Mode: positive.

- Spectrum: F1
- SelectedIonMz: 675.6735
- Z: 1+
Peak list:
338.342 1000 C22H44NO+ / 675.673 372 precursor / 321.315 115 C22H41O+ / 303.304 54 C22H39+
Result: The ion is C44H87N2O2+. Class: Fatty Acyls. Confidence 0.98. RT 4.7 min.

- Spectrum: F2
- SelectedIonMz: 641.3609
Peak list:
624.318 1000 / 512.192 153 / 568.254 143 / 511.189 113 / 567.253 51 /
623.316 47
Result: Not annotated. RT 4.8 min.

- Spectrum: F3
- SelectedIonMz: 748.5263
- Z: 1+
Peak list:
748.528 1000 precursor / 361.273 205 C23H37O3+ / 607.507 139 / 388.261 136 C20H39NO4P+ / 184.073 81 C5H15NO4P+ /
359.259 81 C23H35O3+ / 390.277 52 / 484.279 21 C25H43NO6P+ / 563.537 15 C37H71O3+ / 730.513 15 C43H73NO6P+ (loss of H2O) /
185.075 14 / 720.549 11 / 482.261 9 / 690.538 9
Result: The ion is C43H75NO7P+. Class: Glycerophospholipids. Confidence 1.00. RT 6.5 min.

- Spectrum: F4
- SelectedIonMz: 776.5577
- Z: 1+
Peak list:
776.558 1000 precursor / 387.289 425 C25H39O3+ / 635.538 176 / 390.276 175 C20H41NO4P+ / 389.304 47 C25H41O3+ /
591.564 45 / 741.605 35 / 510.296 29 C27H45NO6P+ / 388.262 20 / 361.273 19 C23H37O3+ /
759.615 18
Result: C45H79NO7P+; most likely C45H78NO7P as [M+H]+. No structure assigned. Class: Glycerophospholipids. Confidence 0.99. RT 7.0 min.

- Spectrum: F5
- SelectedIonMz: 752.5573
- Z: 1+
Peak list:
752.552 1000 precursor / 361.273 642 C23H37O3+ / 392.291 415 C20H43NO4P+ / 611.537 252 / 484.279 68 /
307.299 35 C21H39O+ / 294.314 35 C20H40N+ / 734.544 34 C43H77NO6P+ (loss of H2O) / 203.178 31 C15H23+ / 269.226 26 C20H29+
Result: C43H78NO7P, [M+H]+: PE O-38:5 or an isomer (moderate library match). (ether phosphatidylethanolamine). RT 7.4 min.

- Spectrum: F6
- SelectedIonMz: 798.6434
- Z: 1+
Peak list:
780.631 1000 C46H86NO8+ (loss of H2O) / 798.635 439 / 618.580 420 C40H76NO3+ / 600.569 355 / 657.570 251 C39H77O7+ /
262.254 154 C18H32N+ / 588.567 61 / 788.610 46
Result: C46H88NO9+; most likely C46H87NO9 as [M+H]+. No structure assigned. Class: Sphingolipids. Confidence 0.98. RT 7.5 min.

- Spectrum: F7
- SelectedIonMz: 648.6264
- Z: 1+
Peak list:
630.616 1000 C42H80NO2+ (loss of H2O) / 264.268 496 C18H34N+ / 648.625 219 precursor / 612.605 109 C42H78NO+ (loss of 2 H2O) / 282.279 70 C18H36NO+ /
252.269 45 C17H34N+
Result: Lipid: Cer 18:1;O2/24:1 (C42H81NO3, [M+H]+). Double-bond positions are not determined. RT 8.0 min.

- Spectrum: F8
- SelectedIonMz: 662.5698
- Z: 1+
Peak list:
662.569 1000 precursor / 645.542 630 C41H73O5+ (loss of NH3) / 627.531 381 C41H71O4+ (loss of H2O + NH3) / 339.288 378 C21H39O3+ / 313.274 368 C19H37O3+ /
389.305 308 C25H41O3+ / 341.305 248 C21H41O3+ / 315.268 106 C22H35O+ / 361.272 59 C23H37O3+ / 363.288 57 C23H39O3+ /
297.258 47 C22H33+ / 287.237 47 C20H31O+ / 269.226 39 C20H29+ / 289.255 38
Result: diacylglycerol; DG 38:4; C41H72O5; [M+NH4]+. RT 8.0 min.

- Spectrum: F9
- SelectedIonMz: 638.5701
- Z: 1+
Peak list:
603.531 1000 C39H71O4+ (loss of H2O + NH3) / 339.289 403 C21H39O3+ / 341.305 374 C21H41O3+ / 337.273 321 C21H37O3+ / 638.568 256 precursor /
621.540 74
Result: [M+NH4]+ of DG 36:2, C39H72O5 (rule-based lipid annotation). RT 8.2 min.

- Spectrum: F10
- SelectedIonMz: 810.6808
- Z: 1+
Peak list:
810.673 1000 precursor / 630.614 597 C46H78+• / 648.625 280 C42H82NO3+ / 264.268 232 C18H34N+ / 632.631 153 C42H82NO2+ /
618.615 120 C41H80NO2+ / 792.666 68 / 252.269 53 C17H34N+ / 384.383 45 C24H50NO2+ / 282.279 33 C18H36NO+ /
808.071 30
Result: [M+H]+ of HexCer 18:1;O2/24:1, C48H91NO8 (rule-based lipid annotation). RT 8.3 min.

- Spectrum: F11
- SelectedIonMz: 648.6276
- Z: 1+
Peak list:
630.616 1000 C42H80NO2+ (loss of H2O) / 264.268 499 C18H34N+ / 631.563 280 / 648.623 267 precursor / 612.602 136 /
613.554 124 / 287.236 103 C20H31O+ / 361.273 95 / 282.279 83 C18H36NO+ / 269.227 52 C20H29+ /
252.268 50 C17H34N+
Result: ceramide; Cer 18:1;O2/24:1; C42H81NO3; [M+H]+. Double-bond positions are not determined. RT 8.6 min.

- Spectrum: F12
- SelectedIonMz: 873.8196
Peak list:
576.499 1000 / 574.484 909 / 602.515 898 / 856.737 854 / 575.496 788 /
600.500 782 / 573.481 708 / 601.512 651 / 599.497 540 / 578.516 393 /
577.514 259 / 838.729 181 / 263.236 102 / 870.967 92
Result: Not annotated. RT 10.3 min.

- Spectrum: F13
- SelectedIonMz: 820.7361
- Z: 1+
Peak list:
820.730 1000 precursor / 549.487 544 C35H65O4+ / 547.470 275 C35H63O4+ / 575.502 167 C37H67O4+ / 521.452 125 /
523.470 56 C33H63O4+
Result: [M+NH4]+ of TG 48:2, C51H94O6 (rule-based lipid annotation). Only the total of carbons and double bonds is known. RT 10.9 min.

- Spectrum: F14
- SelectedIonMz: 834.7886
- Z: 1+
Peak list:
577.516 1000 C37H69O4+ / 834.780 458 / 563.513 67 / 549.486 62 C35H65O4+ / 561.507 56 /
551.500 40 C35H67O4+
Result: Best ion formula, uncertain: C53H104NO5+. RT 11.0 min.

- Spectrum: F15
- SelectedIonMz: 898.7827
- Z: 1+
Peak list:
898.785 1000 precursor / 601.519 390 C39H69O4+ / 599.504 275 C39H67O4+ / 881.757 133 C57H101O6+ (loss of NH3) / 603.532 53 C39H71O4+
Result: triacylglycerol; TG 54:5; C57H100O6; [M+NH4]+. RT 11.3 min.

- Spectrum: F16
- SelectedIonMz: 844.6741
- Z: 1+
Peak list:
844.687 1000 precursor / 573.486 191 / 184.073 124 C5H15NO4P+ / 547.470 102 C35H63O4+ / 659.594 40 C43H79O4+ /
827.704 28 / 545.455 18 / 549.486 18 C35H65O4+ / 601.516 13 / 571.472 13 /
575.503 12 C37H67O4+ / 599.494 10
Result: PC 40:1, C48H94NO8P, [M+H]+; phosphatidylcholine by its class-specific fragments. RT 11.5 min.

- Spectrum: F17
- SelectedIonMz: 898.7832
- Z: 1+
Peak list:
898.781 1000 precursor / 601.517 351 C39H69O4+ / 599.502 270 C39H67O4+ / 881.759 114 C57H101O6+ (loss of NH3) / 603.534 39 C39H71O4+
Result: Level 3: TG 54:5 | C57H100O6 | [M+NH4]+. RT 11.6 min.

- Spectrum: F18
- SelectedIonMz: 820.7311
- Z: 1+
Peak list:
820.735 1000 precursor / 549.485 490 C35H65O4+ / 547.471 274 C35H63O4+ / 575.502 137 C37H67O4+ / 521.454 106 C33H61O4+ /
635.586 78 / 762.595 50 / 523.470 39 C33H63O4+ / 577.517 26 C37H69O4+ / 609.044 24 /
433.024 24 / 803.697 24
Result: Level 3: TG 48:2 | C51H94O6 | [M+NH4]+. RT 13.6 min.

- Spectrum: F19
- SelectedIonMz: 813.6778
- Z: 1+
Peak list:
813.683 1000 precursor / 184.073 252 C5H15NO4P+ / 628.537 31 / 207.998 29 / 795.681 26 /
606.553 18
Result: [M+H]+ of SM 42:2;O2, C47H93N2O6P (rule-based lipid annotation). RT 17.7 min.

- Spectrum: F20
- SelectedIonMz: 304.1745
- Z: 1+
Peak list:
113.060 1000 C6H9O2+ / 304.175 163 precursor / 287.148 124 C14H23O6+ (loss of NH3) / 69.035 68
Result: The ion is C14H26NO6+. Class: Carboxylic acids and derivatives. Confidence 1.00. RT 19.2 min.

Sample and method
Sample origin: Mus musculus
Treatment: control diet
Strain: BTBR
Genotype: ob/+ heterozygote
Time: 36 weeks of age
Method: QTOF positive mode
Material: sciatic nerve
Dataset: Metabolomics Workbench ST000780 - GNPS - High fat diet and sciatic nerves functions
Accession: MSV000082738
